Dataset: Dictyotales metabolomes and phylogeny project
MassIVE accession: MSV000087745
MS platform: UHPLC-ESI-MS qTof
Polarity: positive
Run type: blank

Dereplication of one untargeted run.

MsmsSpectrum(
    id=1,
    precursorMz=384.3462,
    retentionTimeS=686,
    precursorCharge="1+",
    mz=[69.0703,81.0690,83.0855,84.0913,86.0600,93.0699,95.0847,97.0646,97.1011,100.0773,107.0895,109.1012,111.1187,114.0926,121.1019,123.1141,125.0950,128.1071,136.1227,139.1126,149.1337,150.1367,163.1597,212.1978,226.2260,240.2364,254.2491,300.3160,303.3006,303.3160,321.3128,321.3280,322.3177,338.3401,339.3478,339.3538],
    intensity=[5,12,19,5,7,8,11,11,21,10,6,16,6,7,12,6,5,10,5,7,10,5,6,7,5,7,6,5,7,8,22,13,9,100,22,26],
    ann=["C5H9+","C6H9+","C6H11+","","C4H8NO+","C7H9+","C7H11+","C6H9O+","C7H13+","","","C8H13+","","","C9H13+","","","C7H14NO+","","C9H15O+","","","","","","","C16H32NO+","","","","","","","C22H44NO+ (CH2O2 lost)","",""]
)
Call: Ion formula C23H46NO3+; adduct and structure open. Estimated probability 1.00.

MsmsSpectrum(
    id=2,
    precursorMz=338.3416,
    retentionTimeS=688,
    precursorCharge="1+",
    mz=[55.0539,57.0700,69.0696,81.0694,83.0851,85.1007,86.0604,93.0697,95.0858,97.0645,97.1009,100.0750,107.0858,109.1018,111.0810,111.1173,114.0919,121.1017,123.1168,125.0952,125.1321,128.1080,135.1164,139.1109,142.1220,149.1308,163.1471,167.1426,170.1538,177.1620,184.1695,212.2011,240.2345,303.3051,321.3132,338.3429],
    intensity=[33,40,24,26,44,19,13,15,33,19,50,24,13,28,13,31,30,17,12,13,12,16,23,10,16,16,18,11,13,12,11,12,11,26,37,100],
    ann=["C4H7+","C4H9+","C5H9+","C6H9+","C6H11+","C6H13+","C4H8NO+","C7H9+","C7H11+","C6H9O+","C7H13+","C5H10NO+","C8H11+","C8H13+","C7H11O+","C8H15+","C6H12NO+","C9H13+","C9H15+","C8H13O+","C9H17+","","C10H15+","C9H15O+","C8H16NO+","","","C11H19O+","C10H20NO+","","C11H22NO+","C13H26NO+","","C22H39+ (H2O + NH3 lost)","","precursor"]
)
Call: Ion formula C22H44NO+; adduct and structure open. Estimated probability 1.00.

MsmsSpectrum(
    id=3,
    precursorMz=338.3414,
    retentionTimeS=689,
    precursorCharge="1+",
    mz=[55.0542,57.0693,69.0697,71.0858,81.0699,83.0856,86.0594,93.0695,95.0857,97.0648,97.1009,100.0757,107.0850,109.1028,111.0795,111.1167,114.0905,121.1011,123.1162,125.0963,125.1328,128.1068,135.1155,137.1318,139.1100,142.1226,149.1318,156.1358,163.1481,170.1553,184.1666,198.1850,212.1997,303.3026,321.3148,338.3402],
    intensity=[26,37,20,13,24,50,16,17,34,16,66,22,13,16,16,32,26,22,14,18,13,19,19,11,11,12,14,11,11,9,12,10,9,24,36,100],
    ann=["C4H7+","C4H9+","C5H9+","C5H11+","C6H9+","C6H11+","C4H8NO+","C7H9+","C7H11+","C6H9O+","C7H13+","C5H10NO+","C8H11+","","C7H11O+","C8H15+","C6H12NO+","C9H13+","C9H15+","C8H13O+","C9H17+","C7H14NO+","","C10H17+","","C8H16NO+","C11H17+","","C12H19+","","","C12H24NO+","C13H26NO+","","C22H41O+ (NH3 lost)","precursor"]
)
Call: Ion formula C22H44NO+; adduct and structure open. Likely class: Fatty Acyls. Estimated probability 1.00.

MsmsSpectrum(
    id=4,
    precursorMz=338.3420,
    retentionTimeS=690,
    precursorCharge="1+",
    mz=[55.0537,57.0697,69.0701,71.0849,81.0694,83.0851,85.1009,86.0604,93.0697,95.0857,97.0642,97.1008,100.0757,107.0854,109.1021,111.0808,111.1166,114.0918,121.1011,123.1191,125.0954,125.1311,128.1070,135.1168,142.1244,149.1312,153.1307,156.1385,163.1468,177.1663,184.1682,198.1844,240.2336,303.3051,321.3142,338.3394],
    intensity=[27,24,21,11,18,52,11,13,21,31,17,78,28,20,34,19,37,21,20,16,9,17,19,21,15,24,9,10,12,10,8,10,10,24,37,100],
    ann=["C4H7+","C4H9+","C5H9+","C5H11+","C6H9+","C6H11+","C6H13+","C4H8NO+","C7H9+","C7H11+","C6H9O+","C7H13+","C5H10NO+","C8H11+","C8H13+","C7H11O+","C8H15+","C6H12NO+","C9H13+","","C8H13O+","","C7H14NO+","C10H15+","","","","C9H18NO+","","","","C12H24NO+","","C22H39+ (H2O + NH3 lost)","C22H41O+ (NH3 lost)","precursor"]
)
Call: Likely formula C22H43NO ([M+H]+, ion C22H44NO+). Estimated probability 0.96.

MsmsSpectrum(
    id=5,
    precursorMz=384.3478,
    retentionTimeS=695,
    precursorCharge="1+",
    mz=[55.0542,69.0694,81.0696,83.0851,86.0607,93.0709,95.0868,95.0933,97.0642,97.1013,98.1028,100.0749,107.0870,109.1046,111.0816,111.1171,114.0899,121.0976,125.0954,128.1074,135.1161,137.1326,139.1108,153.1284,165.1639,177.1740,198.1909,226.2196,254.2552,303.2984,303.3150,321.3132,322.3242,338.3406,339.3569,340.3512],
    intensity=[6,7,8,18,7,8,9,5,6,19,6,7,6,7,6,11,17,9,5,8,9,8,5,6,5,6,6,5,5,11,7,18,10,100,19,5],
    ann=["C4H7+","C5H9+","C6H9+","C6H11+","C4H8NO+","","","","C6H9O+","C7H13+","","C5H10NO+","","","","C8H15+","","","C8H13O+","C7H14NO+","C10H15+","C10H17+","C9H15O+","","C12H21+","","","","","","","","","C22H44NO+ (CH2O2 lost)","",""]
)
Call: Ion formula C23H46NO3+; adduct and structure open. Estimated probability 0.96.

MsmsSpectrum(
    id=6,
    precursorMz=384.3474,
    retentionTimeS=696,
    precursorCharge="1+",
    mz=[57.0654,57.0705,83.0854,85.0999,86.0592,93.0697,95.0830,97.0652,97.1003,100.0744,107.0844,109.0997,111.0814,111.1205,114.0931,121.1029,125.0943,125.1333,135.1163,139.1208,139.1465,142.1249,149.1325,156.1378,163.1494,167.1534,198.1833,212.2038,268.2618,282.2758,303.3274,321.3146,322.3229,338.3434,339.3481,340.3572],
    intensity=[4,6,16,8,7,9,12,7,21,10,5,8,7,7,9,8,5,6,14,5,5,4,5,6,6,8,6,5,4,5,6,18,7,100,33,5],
    ann=["","C4H9+","C6H11+","","C4H8NO+","C7H9+","","C6H9O+","C7H13+","","","","C7H11O+","","","","","C9H17+","C10H15+","","","","C11H17+","C9H18NO+","","","","","","","","C22H41O+ (CH5NO2 lost)","","C22H44NO+ (CH2O2 lost)","","C22H46NO+ (CO2 lost)"]
)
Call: Ion formula C23H46NO3+; adduct and structure open. Estimated probability 0.99.

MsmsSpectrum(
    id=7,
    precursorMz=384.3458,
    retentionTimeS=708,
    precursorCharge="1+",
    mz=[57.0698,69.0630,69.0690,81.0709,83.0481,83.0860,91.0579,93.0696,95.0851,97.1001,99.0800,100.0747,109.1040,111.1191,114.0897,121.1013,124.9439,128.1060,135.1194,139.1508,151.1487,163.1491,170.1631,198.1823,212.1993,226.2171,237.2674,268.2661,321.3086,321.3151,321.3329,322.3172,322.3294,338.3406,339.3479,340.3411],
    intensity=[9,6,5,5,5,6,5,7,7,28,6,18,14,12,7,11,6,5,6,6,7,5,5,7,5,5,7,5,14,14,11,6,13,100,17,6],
    ann=["C4H9+","","C5H9+","","","C6H11+","","C7H9+","C7H11+","","C6H11O+","C5H10NO+","","","","C9H13+","","C7H14NO+","","","C11H19+","C12H19+","","","","C14H28NO+","","","","C22H41O+ (CH5NO2 lost)","","","","C22H44NO+ (CH2O2 lost)","",""]
)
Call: Ion formula C23H46NO3+; adduct and structure open. Estimated probability 0.99.

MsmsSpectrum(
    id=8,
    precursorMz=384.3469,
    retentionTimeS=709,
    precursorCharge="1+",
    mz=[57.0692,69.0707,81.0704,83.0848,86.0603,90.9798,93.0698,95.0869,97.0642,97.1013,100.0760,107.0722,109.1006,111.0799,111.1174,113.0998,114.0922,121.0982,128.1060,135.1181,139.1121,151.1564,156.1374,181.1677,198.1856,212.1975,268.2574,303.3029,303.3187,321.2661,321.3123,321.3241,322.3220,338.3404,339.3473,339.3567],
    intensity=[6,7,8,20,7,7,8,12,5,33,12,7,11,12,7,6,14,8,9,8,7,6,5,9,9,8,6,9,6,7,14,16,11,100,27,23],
    ann=["C4H9+","C5H9+","C6H9+","C6H11+","C4H8NO+","","C7H9+","","C6H9O+","C7H13+","C5H10NO+","","C8H13+","C7H11O+","C8H15+","","C6H12NO+","","C7H14NO+","","C9H15O+","","C9H18NO+","","C12H24NO+","","","C22H39+ (CH7NO3 lost)","","","","","","C22H44NO+ (CH2O2 lost)","",""]
)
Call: Ion formula C23H46NO3+; adduct and structure open. Estimated probability 0.99.

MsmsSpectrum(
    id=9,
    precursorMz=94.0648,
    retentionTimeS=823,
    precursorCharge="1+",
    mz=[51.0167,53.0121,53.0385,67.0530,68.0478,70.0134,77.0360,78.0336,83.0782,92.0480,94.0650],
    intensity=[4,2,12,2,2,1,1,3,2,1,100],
    ann=["","","C4H5+ (C2H3N lost)","","","","","C5H4N+ (CH4 lost)","","","precursor"]
)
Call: Ion formula C6H8N+; adduct and structure open. Estimated probability 1.00.

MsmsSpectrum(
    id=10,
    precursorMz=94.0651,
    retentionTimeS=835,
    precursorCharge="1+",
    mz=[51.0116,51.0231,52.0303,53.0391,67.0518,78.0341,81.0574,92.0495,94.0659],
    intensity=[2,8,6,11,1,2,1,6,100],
    ann=["","C4H3+ (C2H5N lost)","","C4H5+ (C2H3N lost)","","C5H4N+ (CH4 lost)","","","precursor"]
)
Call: Ion formula C6H8N+; adduct and structure open. Estimated probability 1.00.

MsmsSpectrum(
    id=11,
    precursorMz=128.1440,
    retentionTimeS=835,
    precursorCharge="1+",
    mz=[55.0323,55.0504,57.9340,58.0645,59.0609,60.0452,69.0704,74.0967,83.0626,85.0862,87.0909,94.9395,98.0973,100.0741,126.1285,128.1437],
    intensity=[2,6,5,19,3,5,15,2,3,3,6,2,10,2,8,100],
    ann=["","","","C3H8N+ (C5H10 lost)","","","C5H9+ (C3H9N lost)","C4H12N+ (C4H6 lost)","","","","","C6H12N+ (C2H6 lost)","","","precursor"]
)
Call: Likely formula C8H17N ([M+H]+, ion C8H18N+). Estimated probability 0.92.

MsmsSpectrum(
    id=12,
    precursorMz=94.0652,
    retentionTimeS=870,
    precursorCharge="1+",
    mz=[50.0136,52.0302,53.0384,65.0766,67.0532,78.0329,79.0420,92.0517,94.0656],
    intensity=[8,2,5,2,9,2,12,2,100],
    ann=["","","C4H5+ (C2H3N lost)","","","C5H4N+ (CH4 lost)","C5H5N+•","","precursor"]
)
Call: Ion formula C6H8N+; adduct and structure open. Estimated probability 0.99.

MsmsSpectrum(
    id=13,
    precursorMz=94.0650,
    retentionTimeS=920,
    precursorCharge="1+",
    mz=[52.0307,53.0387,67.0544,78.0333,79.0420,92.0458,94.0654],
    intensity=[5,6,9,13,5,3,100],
    ann=["","C4H5+ (C2H3N lost)","C5H7+ (HCN lost)","C5H4N+ (CH4 lost)","C5H5N+•","","precursor"]
)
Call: Ion formula C6H8N+; adduct and structure open. Estimated probability 1.00.

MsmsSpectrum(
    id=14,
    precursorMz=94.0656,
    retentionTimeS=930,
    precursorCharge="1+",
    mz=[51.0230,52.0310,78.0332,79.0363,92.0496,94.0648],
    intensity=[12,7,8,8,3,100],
    ann=["C4H3+ (C2H5N lost)","","C5H4N+ (CH4 lost)","","","precursor"]
)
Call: Likely formula C6H7N ([M+H]+, ion C6H8N+). Estimated probability 0.91.
Candidates, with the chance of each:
2-Methylpyridine, Cc1ccccn1 as [M+H]+, p=0.27
3-Methylpyridine, Cc1cccnc1 as [M+H]+, p=0.08
4-Methylpyridine, Cc1ccncc1 as [M+H]+, p=0.08
N-Methylpyridinium, C[n+]1ccccc1 as [M]+, p=0.05
none of these, p=0.52

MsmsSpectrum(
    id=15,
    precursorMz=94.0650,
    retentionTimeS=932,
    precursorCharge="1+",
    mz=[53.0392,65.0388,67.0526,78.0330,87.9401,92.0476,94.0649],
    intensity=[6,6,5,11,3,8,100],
    ann=["C4H5+ (C2H3N lost)","C5H5+ (CH3N lost)","","C5H4N+ (CH4 lost)","","","precursor"]
)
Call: Ion formula C6H8N+; adduct and structure open. Estimated probability 1.00.

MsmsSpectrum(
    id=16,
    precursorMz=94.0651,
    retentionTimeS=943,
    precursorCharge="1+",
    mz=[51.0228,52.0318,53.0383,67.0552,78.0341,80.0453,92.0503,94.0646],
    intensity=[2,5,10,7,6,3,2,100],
    ann=["C4H3+ (C2H5N lost)","","C4H5+ (C2H3N lost)","","C5H4N+ (CH4 lost)","","","precursor"]
)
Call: Ion formula C6H8N+; adduct and structure open. Estimated probability 1.00.

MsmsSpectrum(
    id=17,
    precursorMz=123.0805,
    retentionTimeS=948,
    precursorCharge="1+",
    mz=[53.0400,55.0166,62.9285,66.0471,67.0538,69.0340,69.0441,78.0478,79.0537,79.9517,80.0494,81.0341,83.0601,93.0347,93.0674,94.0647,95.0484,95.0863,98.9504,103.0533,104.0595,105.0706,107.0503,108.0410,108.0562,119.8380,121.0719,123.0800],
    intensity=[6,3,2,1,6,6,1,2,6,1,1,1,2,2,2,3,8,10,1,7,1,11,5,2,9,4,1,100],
    ann=["","","","","C5H7+ (C3H4O lost)","C4H5O+ (C4H6 lost)","","","C6H7+ (C2H4O lost)","","","C5H5O+ (C3H6 lost)","","","","","C6H7O+ (C2H4 lost)","C7H11+ (CO lost)","","","","C8H9+ (H2O lost)","","","C7H8O+•","","","precursor"]
)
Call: Ion formula C8H11O+; adduct and structure open. Estimated probability 0.99.
Candidates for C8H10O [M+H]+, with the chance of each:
2-Ethylphenol, CCc1ccccc1O, p=0.23
2,7-dimethyloxepine, CC1=CC=CC=C(C)O1, p=0.04
none of these, p=0.73
